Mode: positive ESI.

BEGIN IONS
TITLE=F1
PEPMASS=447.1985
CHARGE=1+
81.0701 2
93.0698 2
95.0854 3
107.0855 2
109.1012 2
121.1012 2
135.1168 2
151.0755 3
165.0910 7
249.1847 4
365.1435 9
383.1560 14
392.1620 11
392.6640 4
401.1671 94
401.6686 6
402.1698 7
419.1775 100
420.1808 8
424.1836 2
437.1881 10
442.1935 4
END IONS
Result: Unassigned. Eluted at 343 s.

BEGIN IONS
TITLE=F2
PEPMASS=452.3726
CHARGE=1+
62.0605 15
69.0702 17 C5H9+
81.0700 34 C6H9+
85.0648 22 C5H9O+
95.0855 33 C7H11+
105.0699 25 C8H9+
107.0854 20 C8H11+
109.1012 31 C8H13+
119.0855 46 C9H11+
121.1011 21
133.1012 35
147.1168 22 C11H15+
175.1481 100 C13H19+
177.0070 15
299.2360 15
311.2574 50 C19H35O3+
356.2667 18
381.3155 47 C27H41O+
399.3260 58 C27H43O2+
417.3368 18 C27H45O3+
429.2316 18
447.2423 35
END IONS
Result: Likely formula C27H46O4 ([M+NH4]+, ion C27H50NO4+). Eluted at 346 s.
Possible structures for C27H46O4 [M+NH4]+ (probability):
Bile acid, CCC1C(O)C2C3CCC(C(C)CC(C)C(=O)O)C3(C)CCC2C2(C)CCC(O)CC12: 0.08
3beta,7beta-Dihydroxy-5beta-cholestan-26-oic acid, CC(CCCC(C)C1CCC2C3C(O)CC4CC(O)CCC4(C)C3CCC12C)C(=O)O: 0.08
CC(CCC(O)C(C)(C)O)C1CCC2C3C(O)CC4CC(=O)CCC4(C)C3CCC12C: 0.05
not listed: 0.79

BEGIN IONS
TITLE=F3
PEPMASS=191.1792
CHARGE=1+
55.0547 6 C4H7+
57.0703 3 C4H9+
67.0546 12 C5H7+
69.0702 8 C5H9+
71.0858 3
79.0544 16 C6H7+
81.0700 21 C6H9+
83.0856 8 C6H11+
93.0699 35 C7H9+
95.0855 35 C7H11+
97.1013 7 C7H13+
107.0855 37 C8H11+
109.1013 35 C8H13+
121.1012 58
122.1045 2
123.1168 9 C9H15+
135.0805 2
135.1168 71 C10H15+
136.1200 3
149.1326 30 C11H17+
163.1481 4 C12H19+
191.1794 100 C14H23+ precursor
END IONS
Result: The ion is C14H23+. Eluted at 340 s.

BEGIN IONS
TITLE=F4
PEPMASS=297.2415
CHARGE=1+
67.0546 64 C5H7+
69.0702 46 C5H9+
71.0858 28 C5H11+
79.0544 22 C6H7+
81.0700 100 C6H9+
83.0857 31 C6H11+
93.0699 38 C7H9+
95.0855 93 C7H11+
97.1012 36 C7H13+
99.0805 23 C6H11O+
107.0855 37 C8H11+
109.1012 54 C8H13+
121.1012 39
123.1168 34 C9H15+
125.0961 19 C8H13O+
135.1168 35 C10H15+
137.1325 22 C10H17+
147.1169 21 C11H15+
149.1324 19 C11H17+
219.2109 25
261.2210 28 C18H29O+
279.2315 80 C18H31O2+
END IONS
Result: [M+H]+ of FA 18:2;O, C18H32O3; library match, given at the level the spectrum supports. Eluted at 335 s.

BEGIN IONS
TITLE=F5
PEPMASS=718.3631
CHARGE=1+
79.0544 11 C6H7+
81.0700 14 C6H9+
89.0597 12 C4H9O2+
91.0542 15 C7H7+
93.0699 12 C7H9+
95.0491 27 C6H7O+
95.0855 22 C7H11+
105.0700 12 C8H9+
117.0698 15 C9H9+
119.0855 14 C9H11+
129.0698 15 C10H9+
131.0855 16 C10H11+
143.0856 13 C11H11+
145.1012 18 C11H13+
155.0855 13 C12H11+
159.1169 12 C12H15+
169.1013 17 C13H13+
171.1379 23 C10H19O2+
197.1325 20 C15H17+
223.1483 19 C17H19+
281.1896 100 C20H25O+
341.2113 23 C22H29O3+
END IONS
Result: Likely formula C34H52O15 ([M+NH4]+, ion C34H56NO15+). Eluted at 343 s.

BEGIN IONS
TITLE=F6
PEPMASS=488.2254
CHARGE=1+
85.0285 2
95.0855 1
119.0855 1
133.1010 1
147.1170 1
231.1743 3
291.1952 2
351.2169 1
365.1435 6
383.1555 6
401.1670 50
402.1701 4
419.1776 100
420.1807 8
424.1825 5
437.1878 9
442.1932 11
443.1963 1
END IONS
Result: Not annotated. Eluted at 345 s.

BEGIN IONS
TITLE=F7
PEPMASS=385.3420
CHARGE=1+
67.0545 3
69.0702 4 C5H9+
70.0654 9 C4H8N+
81.0700 5 C6H9+
83.0856 3
84.0809 3
86.0601 4 C4H8NO+
86.0965 62 C5H12N+
95.0855 8 C7H11+
107.0856 3
109.1012 6 C8H13+
115.0866 33 C5H11N2O+
116.0705 3
121.1012 4
135.1167 3
142.1227 37 C8H16NO+
159.1493 100 C8H19N2O+
160.1529 3
294.2785 13 C19H36NO+
311.3050 16 C19H39N2O+
367.3322 90 C22H43N2O2+
368.3357 10
END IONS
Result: Likely formula C22H44N2O3 ([M+H]+, ion C22H45N2O3+). Eluted at 329 s.

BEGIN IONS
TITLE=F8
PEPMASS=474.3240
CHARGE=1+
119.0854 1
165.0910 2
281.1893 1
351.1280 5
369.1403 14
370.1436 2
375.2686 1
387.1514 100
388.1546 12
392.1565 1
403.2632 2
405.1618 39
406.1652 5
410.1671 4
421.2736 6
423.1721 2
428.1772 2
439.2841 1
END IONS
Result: Unassigned. Eluted at 341 s.

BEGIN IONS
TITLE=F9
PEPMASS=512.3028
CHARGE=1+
69.0702 2
81.0700 3
85.0285 6 C4H5O2+
95.0855 4 C7H11+
108.0114 3
109.1012 2
123.0805 2
126.0220 59 C2H8NO3S+
135.0804 2
151.0754 100 C9H11O2+
152.0788 4
161.0962 4
175.1118 10 C12H15O+
177.0910 2
189.1274 8 C13H17O+
191.1066 12 C12H15O2+
205.1225 4
362.2363 3
369.2790 3
374.2361 4
387.2898 5 C25H39O3+
447.3474 2
END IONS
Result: Likely formula C27H45NO6S ([M+H]+, ion C27H46NO6S+). Eluted at 327 s.
Possible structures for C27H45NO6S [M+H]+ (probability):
Cc1c(O)cc2c(c1C)OC(C)(CCCC(C)CCCC(C)CCC(=O)NCCS(=O)(=O)O)CC2 (in silico): 0.17
not listed: 0.83

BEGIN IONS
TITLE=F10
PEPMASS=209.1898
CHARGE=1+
55.0547 26 C4H7+
57.0703 16 C4H9+
67.0546 24 C5H7+
69.0702 95 C5H9+
71.0858 9 C5H11+
79.0544 12 C6H7+
81.0700 45 C6H9+
83.0856 44 C6H11+
93.0699 31 C7H9+
95.0855 61 C7H11+
97.0648 17 C6H9O+
97.1012 33 C7H13+
107.0856 33 C8H11+
109.1012 48 C8H13+
111.0805 15 C7H11O+
111.1168 19 C8H15+
121.1012 65
123.1168 16 C9H15+
135.1168 65 C10H15+
149.1326 29 C11H17+
191.1794 100 C14H23+
209.1900 80 C14H25O+ precursor
END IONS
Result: The ion is C14H25O+. Eluted at 340 s.

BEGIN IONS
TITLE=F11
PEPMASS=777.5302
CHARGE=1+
67.0546 9 C5H7+
79.0545 14 C6H7+
81.0337 15 C5H5O+
81.0701 12 C6H9+
83.0492 10 C5H7O+
89.0597 10
91.0542 10 C7H7+
93.0701 12 C7H9+
95.0856 12 C7H11+
105.0697 9 C8H9+
107.0857 9 C8H11+
119.0858 10 C9H11+
131.0856 12 C10H11+
145.1011 11 C11H13+
157.1015 9 C12H13+
159.1166 13 C12H15+
243.1742 9 C17H23O+
335.2369 47 C24H31O+
353.2479 93 C24H33O2+
371.2583 50 C24H35O3+
389.2690 100 C24H37O4+
390.2707 9
END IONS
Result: The ion is C48H73O8+. Eluted at 331 s.

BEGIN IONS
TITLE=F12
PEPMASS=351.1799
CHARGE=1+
57.0703 4
71.0857 5 C5H11+
81.0700 5 C6H9+
84.0809 7
86.0966 5
89.0598 9 C4H9O2+
93.0699 4 C7H9+
97.1011 4 C7H13+
109.1012 6 C8H13+
151.0754 6 C9H11O2+
169.0858 5 C9H13O3+
181.0858 6 C10H13O3+
197.0808 100 C10H13O4+
203.0699 4
209.0810 5 C11H13O4+
221.0813 4 C12H13O4+
235.0964 21 C13H15O4+
241.1223 6 C16H17O2+
245.1171 4 C15H17O3+
255.1380 5 C17H19O2+
315.1585 10 C19H23O4+
333.1693 18 C19H25O5+
END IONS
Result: The ion is C19H27O6+. Eluted at 326 s.

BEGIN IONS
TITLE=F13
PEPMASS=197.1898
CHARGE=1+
55.0547 26 C4H7+
57.0703 23 C4H9+
67.0546 22 C5H7+
69.0702 19 C5H9+
71.0494 11 C4H7O+
71.0858 18 C5H11+
81.0700 65 C6H9+
83.0857 58 C6H11+
85.0650 4
85.1012 3
91.0577 4
95.0855 100 C7H11+
96.0889 3
97.1012 32 C7H13+
109.1012 61 C8H13+
113.0962 3
115.1117 5 C7H15O+
123.1168 28 C9H15+
137.1325 5 C10H17+
141.1274 11 C9H17O+
179.1794 11 C13H23+
197.1900 9 C13H25O+ precursor
END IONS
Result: The ion is C13H25O+. Eluted at 345 s.

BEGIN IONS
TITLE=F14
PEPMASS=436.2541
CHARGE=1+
55.0547 2
69.0702 2
71.0857 2
79.0544 8 C6H7+
81.0701 4 C6H9+
83.0857 2
93.0699 18 C7H9+
95.0855 2
98.9841 2
107.0856 30 C8H11+
121.1012 12
149.1326 100 C11H17+
150.1359 5
167.1432 1
209.1535 2
269.1747 3
329.1956 11 C17H29O6+
389.1467 3
391.1422 2
407.1607 6
408.1629 3
409.1555 3
END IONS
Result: Likely formula C20H34O9 ([M+NH4]+, ion C20H38NO9+). Eluted at 333 s.

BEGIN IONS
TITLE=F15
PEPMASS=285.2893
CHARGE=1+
57.0703 4 C4H9+
67.0546 1
69.0702 4
71.0858 3
81.0700 3
83.0857 2
85.1012 2
86.0965 100 C5H12N+
87.0997 2
95.0855 5 C7H11+
103.1230 10 C5H15N2+
109.1012 4 C8H13+
116.9858 1
134.9963 1
183.1743 7 C12H23O+
200.2008 2
240.2322 24 C15H30NO+
241.2359 1
254.1424 2
268.2631 29 C17H34NO+
269.2664 2
285.2896 98 C17H37N2O+ precursor
END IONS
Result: Likely formula C17H36N2O ([M+H]+, ion C17H37N2O+). Eluted at 328 s.

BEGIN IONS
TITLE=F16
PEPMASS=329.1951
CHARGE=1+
55.0547 9 C4H7+
67.0546 23 C5H7+
69.0702 14 C5H9+
79.0544 34 C6H7+
81.0700 44 C6H9+
83.0856 13 C6H11+
84.0809 6
85.0649 8 C5H9O+
87.0264 6
91.0542 5 C7H7+
93.0699 79 C7H9+
95.0855 21 C7H11+
107.0855 74 C8H11+
109.1012 7 C8H13+
121.1012 38
135.1168 10 C10H15+
149.1326 100 C11H17+
150.1360 6
183.1201 5
209.1536 4 C13H21O2+
293.1919 9
311.2029 20
END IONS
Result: Likely formula C17H28O6 ([M+H]+, ion C17H29O6+). Eluted at 326 s.

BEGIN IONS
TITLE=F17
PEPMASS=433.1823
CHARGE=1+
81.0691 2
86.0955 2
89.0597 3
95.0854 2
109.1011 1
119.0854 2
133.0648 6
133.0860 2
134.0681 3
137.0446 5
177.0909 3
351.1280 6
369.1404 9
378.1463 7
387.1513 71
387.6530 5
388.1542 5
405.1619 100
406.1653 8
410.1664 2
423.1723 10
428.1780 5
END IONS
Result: No confident match or formula. Eluted at 324 s.

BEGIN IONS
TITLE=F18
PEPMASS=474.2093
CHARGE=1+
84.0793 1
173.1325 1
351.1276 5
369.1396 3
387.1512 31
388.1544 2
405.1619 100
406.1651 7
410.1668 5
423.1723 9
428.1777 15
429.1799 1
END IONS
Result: Not annotated. Eluted at 327 s.

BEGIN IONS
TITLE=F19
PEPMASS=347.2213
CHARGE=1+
69.0702 5 C5H9+
81.0700 9 C6H9+
93.0699 7 C7H9+
95.0855 8 C7H11+
107.0855 8 C8H11+
135.1168 6 C10H15+
149.0961 11 C10H13O+
149.1326 5 C11H17+
159.1169 8 C12H15+
165.0911 100 C10H13O2+
175.1118 9 C12H15O+
177.0912 13 C11H13O2+
177.1273 13 C12H17O+
189.0911 9 C12H13O2+
191.1066 9 C12H15O2+
199.1117 8 C14H15O+
203.1066 57 C13H15O2+
205.1224 13 C13H17O2+
217.1225 13 C14H17O2+
311.1999 17 C21H27O2+
329.2107 31 C21H29O3+
347.2216 17 C21H31O4+ precursor
END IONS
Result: Likely formula C21H30O4 ([M+H]+, ion C21H31O4+). Eluted at 329 s.
Possible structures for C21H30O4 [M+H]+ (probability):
Cc1c(C)c2c(c(C)c1O)C=CC(C)(CCCC(C)CCC(=O)O)O2 (in silico): 0.13
not listed: 0.87

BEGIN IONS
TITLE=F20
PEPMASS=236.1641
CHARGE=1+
56.9652 3
57.0703 1
69.0702 2
81.0700 2
84.0810 2
86.0966 3
93.0699 1
95.0856 2
107.0854 2
121.0887 21
122.0968 6 C8H12N+
134.0965 6 C9H12N+
148.1122 3
189.0431 1
190.1591 100 C13H20N+
191.1624 6
195.1495 1
212.9644 1
213.0798 11
224.1219 2
231.0904 8
236.1649 20 C14H22NO2+ precursor
END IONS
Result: Likely formula C14H21NO2 ([M+H]+, ion C14H22NO2+). Eluted at 327 s.
Possible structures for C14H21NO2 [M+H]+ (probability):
2-(2,6-dimethylanilino)-4-methylpentanoic acid, Cc1cccc(C)c1NC(CC(C)C)C(=O)O: 0.11
2-(3,5-dimethylanilino)-4-methylpentanoic acid, Cc1cc(C)cc(NC(CC(C)C)C(=O)O)c1: 0.06
not listed: 0.83

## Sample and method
Source: Homo sapiens
Instrument: Q Exactive
Study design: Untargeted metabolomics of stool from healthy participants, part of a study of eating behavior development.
Clinical group: healthy
Method: C18 RP-UHPLC, Q Exactive, positive mode
Material: stool
Extract: ethanol-water (9:1)
Project: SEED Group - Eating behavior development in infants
Tags: Metabolomics
